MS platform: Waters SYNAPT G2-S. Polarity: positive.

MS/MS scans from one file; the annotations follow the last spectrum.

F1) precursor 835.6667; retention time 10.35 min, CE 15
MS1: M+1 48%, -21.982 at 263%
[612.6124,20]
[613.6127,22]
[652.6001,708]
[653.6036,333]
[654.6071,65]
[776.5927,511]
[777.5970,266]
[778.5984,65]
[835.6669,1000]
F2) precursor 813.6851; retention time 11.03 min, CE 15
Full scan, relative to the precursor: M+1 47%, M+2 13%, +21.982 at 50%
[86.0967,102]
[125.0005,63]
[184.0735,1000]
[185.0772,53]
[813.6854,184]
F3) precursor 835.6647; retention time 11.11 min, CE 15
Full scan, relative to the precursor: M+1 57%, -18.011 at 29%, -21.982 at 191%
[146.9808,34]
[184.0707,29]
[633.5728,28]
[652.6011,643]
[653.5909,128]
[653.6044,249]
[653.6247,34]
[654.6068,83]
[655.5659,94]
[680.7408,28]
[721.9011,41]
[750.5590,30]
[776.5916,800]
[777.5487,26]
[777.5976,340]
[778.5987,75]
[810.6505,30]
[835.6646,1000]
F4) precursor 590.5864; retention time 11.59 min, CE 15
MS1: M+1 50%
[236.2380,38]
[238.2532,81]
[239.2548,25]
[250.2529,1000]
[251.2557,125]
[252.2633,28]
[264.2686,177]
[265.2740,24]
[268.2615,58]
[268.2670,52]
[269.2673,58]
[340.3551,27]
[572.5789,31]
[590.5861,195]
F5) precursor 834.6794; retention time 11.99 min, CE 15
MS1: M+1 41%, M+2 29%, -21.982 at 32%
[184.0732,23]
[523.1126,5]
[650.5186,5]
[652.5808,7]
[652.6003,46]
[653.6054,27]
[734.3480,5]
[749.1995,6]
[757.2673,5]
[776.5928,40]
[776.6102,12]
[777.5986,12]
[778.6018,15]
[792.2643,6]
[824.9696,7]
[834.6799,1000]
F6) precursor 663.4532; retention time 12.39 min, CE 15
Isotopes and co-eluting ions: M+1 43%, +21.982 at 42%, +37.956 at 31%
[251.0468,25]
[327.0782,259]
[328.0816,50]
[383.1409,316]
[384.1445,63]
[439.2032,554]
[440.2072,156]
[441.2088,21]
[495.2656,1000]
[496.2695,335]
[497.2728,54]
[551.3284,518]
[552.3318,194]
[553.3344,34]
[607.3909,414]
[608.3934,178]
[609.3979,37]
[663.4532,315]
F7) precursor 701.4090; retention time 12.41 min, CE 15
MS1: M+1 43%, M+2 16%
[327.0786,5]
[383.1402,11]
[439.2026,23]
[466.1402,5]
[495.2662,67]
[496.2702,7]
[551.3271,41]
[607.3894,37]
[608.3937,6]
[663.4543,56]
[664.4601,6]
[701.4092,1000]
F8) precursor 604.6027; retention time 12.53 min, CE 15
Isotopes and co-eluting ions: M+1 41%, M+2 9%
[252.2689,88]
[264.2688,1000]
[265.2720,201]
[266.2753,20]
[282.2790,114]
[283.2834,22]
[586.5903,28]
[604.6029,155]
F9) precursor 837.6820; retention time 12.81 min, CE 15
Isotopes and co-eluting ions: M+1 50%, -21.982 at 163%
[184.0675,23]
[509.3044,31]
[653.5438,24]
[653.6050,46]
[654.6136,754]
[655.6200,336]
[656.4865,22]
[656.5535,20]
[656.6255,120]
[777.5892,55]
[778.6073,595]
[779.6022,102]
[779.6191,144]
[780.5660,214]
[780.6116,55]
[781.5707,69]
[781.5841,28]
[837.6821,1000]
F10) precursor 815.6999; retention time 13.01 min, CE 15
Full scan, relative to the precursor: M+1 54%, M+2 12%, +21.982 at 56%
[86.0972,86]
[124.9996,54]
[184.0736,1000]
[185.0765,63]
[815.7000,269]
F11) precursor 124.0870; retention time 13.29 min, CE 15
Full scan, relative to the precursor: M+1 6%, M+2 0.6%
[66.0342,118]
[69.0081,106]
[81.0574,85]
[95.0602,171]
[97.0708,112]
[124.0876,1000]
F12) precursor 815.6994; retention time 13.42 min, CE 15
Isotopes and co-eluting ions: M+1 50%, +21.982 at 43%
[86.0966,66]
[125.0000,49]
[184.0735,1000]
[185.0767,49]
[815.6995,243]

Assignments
F1 (835.6667): [M+Na]+ of SM 42:2;O2, C47H93N2O6P.
Fragment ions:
- 776.5927 = C44H84NNaO6P+
- 835.6669 = C47H93N2NaO6P+ (precursor)
F2 (813.6851): sphingomyelin; SM 42:2;O2; C47H93N2O6P; [M+H]+.
Fragment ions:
- 86.0967 = C5H12N+
- 125.0005 = C2H6O4P+
- 184.0735 = C5H15NO4P+
- 813.6854 = C47H94N2O6P+ (precursor)
F3 (835.6647): [M+Na]+ of SM 42:2;O2, C47H93N2O6P.
Fragment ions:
- 776.5916 = C44H84NNaO6P+
- 835.6646 = C47H93N2NaO6P+ (precursor)
F4 (590.5864): Composition C39H76NO2+; not identified further.
Fragment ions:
- 238.2532 = C16H32N+
- 250.2529 = C17H32N+
- 264.2686 = C18H34N+
- 268.2615 = C17H34NO+
- 590.5861 = C39H76NO2+ (precursor)
F5 (834.6794): Unknown.
F6 (663.4532): [M+H]+, C42H63O4P, CC(C)(C)c1ccc(OP(=O)(Oc2ccc(C(C)(C)C)cc2C(C)(C)C)Oc2ccc(C(C)(C)C)cc2C(C)(C)C)c(C(C)(C)C)c1, Tris(2,4-di-tert-butylphenyl)phosphate [level 2]. (Organic acids and derivatives / Organic phosphoric acids and derivatives).
Fragment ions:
- 383.1409 = C22H24O4P+
- 439.2032 = C26H32O4P+
- 495.2656 = C30H40O4P+
- 551.3284 = C34H48O4P+
- 607.3909 = C38H56O4P+
- 663.4532 = C42H64O4P+ (precursor)
F7 (701.4090): Composition C42H63KO4P+; not identified further. Another ion of the same compound would help confirm this.
F8 (604.6027): ceramide; Cer 18:1;O2/22:0; C40H79NO3; [M+H-H2O]+.
Fragment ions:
- 252.2689 = C17H34N+
- 264.2688 = C18H34N+
- 282.2790 = C18H36NO+
- 604.6029 = C40H78NO2+ (precursor)
F9 (837.6820): Likely formula C47H95N2O6P ([M+Na]+, ion C47H95N2NaO6P+). Class: Sphingolipids.
Fragment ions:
- 778.6073 = C44H86NNaO6P+
- 779.6022 = C43H85N2NaO6P+
- 837.6821 = C47H95N2NaO6P+ (precursor)
F10 (815.6999): Level 3: SM 42:1;O2 | C47H95N2O6P | [M+H]+.
Fragment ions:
- 86.0972 = C5H12N+
- 184.0736 = C5H15NO4P+
- 815.7000 = C47H96N2O6P+ (precursor)
F11 (124.0870): Composition C6H10N3+; not identified further.
Chance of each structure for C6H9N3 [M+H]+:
- 2-pyridazin-4-ylethanamine, NCCc1ccnnc1: 11%
- not listed: 89%
Fragment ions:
- 66.0342 = C4H4N+
- 95.0602 = C5H7N2+
- 124.0876 = C6H10N3+ (precursor)
F12 (815.6994): [M+H]+ of SM 42:1;O2, C47H95N2O6P.
Fragment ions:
- 86.0966 = C5H12N+
- 125.0000 = C2H6O4P+
- 184.0735 = C5H15NO4P+
- 815.6995 = C47H96N2O6P+ (precursor)
